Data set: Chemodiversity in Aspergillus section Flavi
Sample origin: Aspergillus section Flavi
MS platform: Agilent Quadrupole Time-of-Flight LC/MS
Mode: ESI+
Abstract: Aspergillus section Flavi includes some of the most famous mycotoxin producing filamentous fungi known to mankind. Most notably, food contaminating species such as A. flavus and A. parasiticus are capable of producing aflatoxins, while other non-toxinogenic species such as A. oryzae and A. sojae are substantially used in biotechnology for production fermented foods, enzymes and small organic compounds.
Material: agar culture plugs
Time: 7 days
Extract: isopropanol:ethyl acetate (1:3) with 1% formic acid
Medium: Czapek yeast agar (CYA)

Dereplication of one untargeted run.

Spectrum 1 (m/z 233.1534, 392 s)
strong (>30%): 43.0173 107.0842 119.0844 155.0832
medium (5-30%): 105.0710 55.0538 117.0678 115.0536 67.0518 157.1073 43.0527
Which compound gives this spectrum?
Composition C15H21O2+; not identified further. (p = 0.99).
Fragment ions: m/z 43.0173 C2H3O+; m/z 55.0538 C4H7+; m/z 115.0536 C9H7+; m/z 119.0844 C9H11+

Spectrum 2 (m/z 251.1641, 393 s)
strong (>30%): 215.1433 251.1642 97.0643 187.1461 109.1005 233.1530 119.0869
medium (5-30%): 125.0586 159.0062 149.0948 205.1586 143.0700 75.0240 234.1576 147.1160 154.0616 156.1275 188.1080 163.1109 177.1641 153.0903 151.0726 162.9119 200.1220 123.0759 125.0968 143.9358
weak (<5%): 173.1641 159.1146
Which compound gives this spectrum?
Composition C15H23O3+; not identified further. (p = 0.99).
Fragment ions: m/z 97.0643 C6H9O+; m/z 109.1005 C8H13+; m/z 125.0586 C7H9O2+; m/z 143.0700 C7H11O3+; m/z 147.1160 C11H15+; m/z 149.0948 C10H13O+; m/z 153.0903 C9H13O2+ loss of C6H10O; m/z 154.0616 C8H10O3+•; m/z 163.1109 C11H15O+ loss of C4H8O2; m/z 177.1641 C13H21+ loss of C2H2O3; m/z 205.1586 C14H21O+ loss of CH2O2; m/z 215.1433 C15H19O+ loss of 2 H2O; m/z 233.1530 C15H21O2+ loss of H2O; m/z 251.1642 precursor
Chance of each structure for C15H22O3 [M+H]+: Piperdial, CC1C=C(C=O)C(C=O)C(O)C2CC(C)(C)CC12 (7%); Warburganal, CC1(C)CCCC2(C)C1CC=C(C=O)C2(O)C=O (5%); Acaciicolinol E, C=C1C(O)C(O)CC(C)(C)C12CC=C(C=O)CC2 (4%); none of these (84%)

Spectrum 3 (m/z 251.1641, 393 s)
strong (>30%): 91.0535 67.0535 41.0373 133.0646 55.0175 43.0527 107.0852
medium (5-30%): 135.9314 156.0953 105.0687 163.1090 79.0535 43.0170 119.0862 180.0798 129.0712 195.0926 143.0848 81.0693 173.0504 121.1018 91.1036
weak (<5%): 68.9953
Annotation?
Composition C15H23O3+; not identified further. (p = 0.99).
Fragment ions: m/z 43.0170 C2H3O+; m/z 55.0175 C3H3O+; m/z 67.0535 C5H7+; m/z 79.0535 C6H7+; m/z 81.0693 C6H9+; m/z 91.0535 C7H7+; m/z 105.0687 C8H9+; m/z 107.0852 C8H11+; m/z 121.1018 C9H13+; m/z 133.0646 C9H9O+

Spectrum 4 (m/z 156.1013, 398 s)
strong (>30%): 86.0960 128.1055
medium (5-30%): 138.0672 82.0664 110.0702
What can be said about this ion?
Composition C8H14NO2+; not identified further. (p = 0.97).
Fragment ions: m/z 86.0960 C5H12N+ loss of C3H2O2; m/z 138.0672 C8H10O2+•

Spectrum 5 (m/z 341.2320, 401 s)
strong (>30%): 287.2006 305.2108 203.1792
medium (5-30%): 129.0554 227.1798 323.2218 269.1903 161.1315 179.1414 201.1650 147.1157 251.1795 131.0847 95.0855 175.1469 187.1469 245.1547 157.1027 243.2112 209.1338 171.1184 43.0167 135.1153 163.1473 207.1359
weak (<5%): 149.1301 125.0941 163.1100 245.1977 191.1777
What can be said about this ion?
Likely formula C19H32O5 ([M+H]+, ion C19H33O5+). (p = 0.91).
Fragment ions: m/z 43.0167 C2H3O+; m/z 95.0855 C7H11+; m/z 131.0847 C10H11+; m/z 147.1157 C11H15+; m/z 161.1315 C12H17+; m/z 163.1473 C12H19+; m/z 175.1469 C13H19+; m/z 187.1469 C14H19+; m/z 203.1792 C15H23+; m/z 227.1798 C17H23+; m/z 251.1795 C19H23+ loss of H10O5; m/z 269.1903 C19H25O+ loss of H8O4; m/z 287.2006 C19H27O2+ loss of 3 H2O; m/z 305.2108 C19H29O3+ loss of 2 H2O; m/z 323.2218 C19H31O4+ loss of H2O
Chance of each structure for C19H32O5 [M+H]+: 3alpha-hydroxy-3,5-dihydromonacolin L acid, CC1CCC2C(=CC(O)C(C)C2CCC(O)CC(O)CC(=O)O)C1 (30%); none of these (70%)

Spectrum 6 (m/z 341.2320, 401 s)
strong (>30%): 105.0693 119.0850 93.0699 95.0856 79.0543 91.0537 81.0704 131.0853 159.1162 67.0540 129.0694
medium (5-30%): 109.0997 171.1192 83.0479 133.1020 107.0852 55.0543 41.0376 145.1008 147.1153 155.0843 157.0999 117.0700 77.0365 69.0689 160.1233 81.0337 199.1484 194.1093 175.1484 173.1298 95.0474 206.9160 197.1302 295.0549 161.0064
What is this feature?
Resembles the [M+H]+ spectrum of Lagochilin (CC1CCC2C(C)(CO)C(O)CCC2(C)C12CCC(CO)(CCO)O2, m/z 357.2636); the precursor differs by -CH4. Ion C19H33O5+, neutral C19H32O5. The scaffold is a hypothesis.
Fragment ions: m/z 55.0543 C4H7+; m/z 67.0540 C5H7+; m/z 69.0689 C5H9+; m/z 79.0543 C6H7+; m/z 81.0337 C5H5O+; m/z 81.0704 C6H9+; m/z 91.0537 C7H7+; m/z 93.0699 C7H9+; m/z 95.0856 C7H11+; m/z 105.0693 C8H9+; m/z 107.0852 C8H11+; m/z 117.0700 C9H9+; m/z 119.0850 C9H11+; m/z 129.0694 C10H9+; m/z 131.0853 C10H11+; m/z 145.1008 C11H13+; m/z 155.0843 C12H11+; m/z 157.0999 C12H13+; m/z 159.1162 C12H15+; m/z 160.1233 C12H16+•; m/z 175.1484 C13H19+

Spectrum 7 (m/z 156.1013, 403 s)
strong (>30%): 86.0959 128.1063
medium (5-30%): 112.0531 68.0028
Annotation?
Composition C8H14NO2+; not identified further. (p = 0.99).
Fragment ions: m/z 86.0959 C5H12N+ loss of C3H2O2; m/z 128.1063 C7H14NO+ loss of CO
Chance of each structure: N-acetyl-l-leucine, CC(=O)NC(CC(C)C)C(=O)O as [M+H-H2O]+ (28%); N-Acetyl-allo-isoleucine, CCC(C)C(NC(C)=O)C(=O)O as [M+H-H2O]+ (8%); 2-methyl-4-(2-methylpropyl)-4H-1,3-oxazol-5-one, CC1=NC(CC(C)C)C(=O)O1 as [M+H]+ (5%); 4-[(2S)-butan-2-yl]-2-methyl-4H-1,3-oxazol-5-one, CCC(C)C1N=C(C)OC1=O as [M+H]+ (5%); 4-butyl-2-methyl-4H-1,3-oxazol-5-one, CCCCC1N=C(C)OC1=O as [M+H]+ (4%); none of these (50%)

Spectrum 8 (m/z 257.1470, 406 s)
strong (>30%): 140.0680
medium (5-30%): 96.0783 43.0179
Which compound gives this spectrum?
Composition C10H22N2NaO4+; not identified further. Class: Carboxylic acids and derivatives. (p = 0.90).
Fragment ions: m/z 43.0179 C2H3O+; m/z 96.0783 C4H11NNa+; m/z 140.0680 C5H11NNaO2+

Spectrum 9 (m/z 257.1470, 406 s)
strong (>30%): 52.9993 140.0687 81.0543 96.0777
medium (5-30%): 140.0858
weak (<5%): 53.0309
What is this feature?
Composition C10H22N2NaO4+; not identified further. (p = 0.94).
Fragment ions: m/z 52.9993 CH2NaO+; m/z 96.0777 C4H11NNa+; m/z 140.0687 C5H11NNaO2+

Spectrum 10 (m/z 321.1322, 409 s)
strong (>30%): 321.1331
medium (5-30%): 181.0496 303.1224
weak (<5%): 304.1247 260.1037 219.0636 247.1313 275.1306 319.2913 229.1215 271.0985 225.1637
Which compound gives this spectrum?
Likely formula C17H20O6 ([M+H]+, ion C17H21O6+). (p = 0.95).
Fragment ions: m/z 181.0496 C9H9O4+; m/z 229.1215 C15H17O2+ loss of C2H4O4; m/z 247.1313 C15H19O3+ loss of C2H2O3; m/z 260.1037 C15H16O4+•; m/z 303.1224 C17H19O5+ loss of H2O; m/z 321.1331 precursor

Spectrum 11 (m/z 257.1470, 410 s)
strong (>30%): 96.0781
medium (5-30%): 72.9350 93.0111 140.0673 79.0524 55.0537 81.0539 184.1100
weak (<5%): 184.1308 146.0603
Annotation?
Composition C10H22N2NaO4+; not identified further. (p = 0.94).
Fragment ions: m/z 55.0537 C4H7+; m/z 96.0781 C4H11NNa+; m/z 140.0673 C5H11NNaO2+; m/z 184.1308 C8H19NNaO2+ loss of C2H3NO2
Chance of each structure for C5H11NO2 [2M+Na]+: Diethylcarbamic acid, CCN(CC)C(=O)O (7%); VALINE, CC(C)C(N)C(=O)O (3%); none of these (90%)

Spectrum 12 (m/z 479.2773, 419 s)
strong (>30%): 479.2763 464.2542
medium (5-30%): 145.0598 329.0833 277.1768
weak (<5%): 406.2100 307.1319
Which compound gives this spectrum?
No confident match or formula.

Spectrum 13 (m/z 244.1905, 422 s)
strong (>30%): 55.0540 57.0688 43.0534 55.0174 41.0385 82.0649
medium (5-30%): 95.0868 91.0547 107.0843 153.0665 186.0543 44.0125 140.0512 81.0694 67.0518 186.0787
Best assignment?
Likely formula C13H25NO3 ([M+H]+, ion C13H26NO3+). Class: Fatty Acyls. (p = 0.91).
Fragment ions: m/z 41.0385 C3H5+; m/z 43.0534 C3H7+; m/z 44.0125 CH2NO+; m/z 55.0174 C3H3O+; m/z 55.0540 C4H7+; m/z 57.0688 C4H9+; m/z 81.0694 C6H9+; m/z 82.0649 C5H8N+; m/z 91.0547 C7H7+; m/z 107.0843 C8H11+
Chance of each structure for C13H25NO3 [M+H]+: 13-amino-13-oxotridecanoic acid, NC(=O)CCCCCCCCCCCC(=O)O (in silico) (14%); none of these (86%)

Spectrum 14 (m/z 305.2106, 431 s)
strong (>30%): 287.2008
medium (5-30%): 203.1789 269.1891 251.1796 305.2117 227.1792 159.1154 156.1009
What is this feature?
Level 3: related to the [M+H-H2O]+ ion of 12-Ketolithocholic acid, CC(CCC(=O)O)C1CCC2C3CCC4CC(O)CCC4(C)C3CC(=O)C12C, with -C5H8 (-68.0626 Da). Ion formula C19H29O3+. Treat the relationship as a lead only.
Fragment ions: m/z 159.1154 C12H15+; m/z 227.1792 C17H23+ loss of C2H6O3; m/z 251.1796 C19H23+ loss of 3 H2O; m/z 269.1891 C19H25O+ loss of 2 H2O; m/z 287.2008 C19H27O2+ loss of H2O; m/z 305.2117 precursor

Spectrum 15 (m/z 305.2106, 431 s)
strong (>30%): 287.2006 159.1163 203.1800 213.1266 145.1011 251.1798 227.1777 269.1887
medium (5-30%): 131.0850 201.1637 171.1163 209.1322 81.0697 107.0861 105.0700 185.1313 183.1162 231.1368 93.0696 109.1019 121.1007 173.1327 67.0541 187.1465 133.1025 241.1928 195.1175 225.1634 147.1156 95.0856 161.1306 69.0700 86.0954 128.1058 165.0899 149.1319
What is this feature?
Composition C19H29O3+; not identified further. (p = 1.00).
Fragment ions: m/z 67.0541 C5H7+; m/z 69.0700 C5H9+; m/z 81.0697 C6H9+; m/z 93.0696 C7H9+; m/z 95.0856 C7H11+; m/z 105.0700 C8H9+; m/z 107.0861 C8H11+; m/z 121.1007 C9H13+; m/z 131.0850 C10H11+; m/z 145.1011 C11H13+; m/z 147.1156 C11H15+; m/z 149.1319 C11H17+; m/z 159.1163 C12H15+; m/z 165.0899 C10H13O2+; m/z 171.1163 C13H15+; m/z 173.1327 C13H17+; m/z 185.1313 C14H17+; m/z 201.1637 C15H21+; m/z 209.1322 C16H17+ loss of C3H12O3; m/z 225.1634 C17H21+ loss of C2H8O3; m/z 231.1368 C15H19O2+ loss of C4H10O; m/z 251.1798 C19H23+ loss of 3 H2O; m/z 269.1887 C19H25O+ loss of 2 H2O; m/z 287.2006 C19H27O2+ loss of H2O
Chance of each structure for C19H28O3 [M+H]+: CC1C=CC2=CCCCCC2C1CCC1CC(O)CC(=O)O1 (9%); CC1CCC2C(C=CC(C)C2CCC2CC(=O)CC(=O)O2)C1 (in silico) (8%); none of these (83%)

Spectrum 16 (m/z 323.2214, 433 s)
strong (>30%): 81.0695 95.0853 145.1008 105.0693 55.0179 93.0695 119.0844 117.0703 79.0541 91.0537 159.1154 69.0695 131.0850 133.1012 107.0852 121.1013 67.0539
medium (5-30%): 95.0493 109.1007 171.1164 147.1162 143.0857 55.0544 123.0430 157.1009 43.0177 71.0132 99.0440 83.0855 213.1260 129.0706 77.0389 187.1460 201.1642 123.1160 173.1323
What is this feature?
Likely formula C19H30O4 ([M+H]+, ion C19H31O4+). (p = 0.95).
Fragment ions: m/z 43.0177 C2H3O+; m/z 55.0179 C3H3O+; m/z 55.0544 C4H7+; m/z 67.0539 C5H7+; m/z 69.0695 C5H9+; m/z 71.0132 C3H3O2+; m/z 77.0389 C6H5+; m/z 79.0541 C6H7+; m/z 81.0695 C6H9+; m/z 83.0855 C6H11+; m/z 91.0537 C7H7+; m/z 93.0695 C7H9+; m/z 95.0493 C6H7O+; m/z 95.0853 C7H11+; m/z 99.0440 C5H7O2+; m/z 105.0693 C8H9+; m/z 107.0852 C8H11+; m/z 109.1007 C8H13+; m/z 117.0703 C9H9+; m/z 119.0844 C9H11+; m/z 121.1013 C9H13+; m/z 123.0430 C7H7O2+; m/z 123.1160 C9H15+; m/z 131.0850 C10H11+; m/z 133.1012 C10H13+; m/z 143.0857 C11H11+; m/z 145.1008 C11H13+; m/z 147.1162 C11H15+; m/z 157.1009 C12H13+; m/z 171.1164 C13H15+; m/z 173.1323 C13H17+; m/z 201.1642 C15H21+

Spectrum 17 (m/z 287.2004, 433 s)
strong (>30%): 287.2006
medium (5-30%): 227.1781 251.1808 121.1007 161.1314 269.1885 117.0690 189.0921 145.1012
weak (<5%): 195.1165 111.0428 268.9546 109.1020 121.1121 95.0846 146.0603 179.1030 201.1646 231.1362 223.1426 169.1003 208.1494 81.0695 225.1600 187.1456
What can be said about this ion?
Composition C19H27O2+; not identified further. (p = 0.94).
Fragment ions: m/z 81.0695 C6H9+; m/z 95.0846 C7H11+; m/z 117.0690 C9H9+; m/z 121.1007 C9H13+; m/z 145.1012 C11H13+; m/z 161.1314 C12H17+; m/z 169.1003 C13H13+; m/z 227.1781 C17H23+ loss of C2H4O2; m/z 269.1885 C19H25O+ loss of H2O; m/z 287.2006 precursor

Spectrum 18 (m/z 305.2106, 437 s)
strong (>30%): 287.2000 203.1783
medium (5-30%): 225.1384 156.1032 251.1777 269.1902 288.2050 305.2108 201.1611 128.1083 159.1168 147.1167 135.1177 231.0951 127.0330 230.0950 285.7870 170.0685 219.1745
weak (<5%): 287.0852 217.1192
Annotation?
Likely formula C19H28O3 ([M+H]+, ion C19H29O3+). Class: Steroids and steroid derivatives. (p = 0.90).
Fragment ions: m/z 147.1167 C11H15+; m/z 159.1168 C12H15+; m/z 203.1783 C15H23+; m/z 219.1745 C15H23O+ loss of C4H6O2; m/z 269.1902 C19H25O+ loss of 2 H2O; m/z 287.2000 C19H27O2+ loss of H2O; m/z 305.2108 precursor
Chance of each structure for C19H28O3 [M+H]+: 7a hydroxy dhea, CC12CCC3C(C(O)C=C4CC(O)CCC43C)C1CCC2=O (26%); 11-Ketoandrosterone, CC12CC(=O)C3C(CCC4CC(O)CCC43C)C1CCC2=O (7%); none of these (67%)
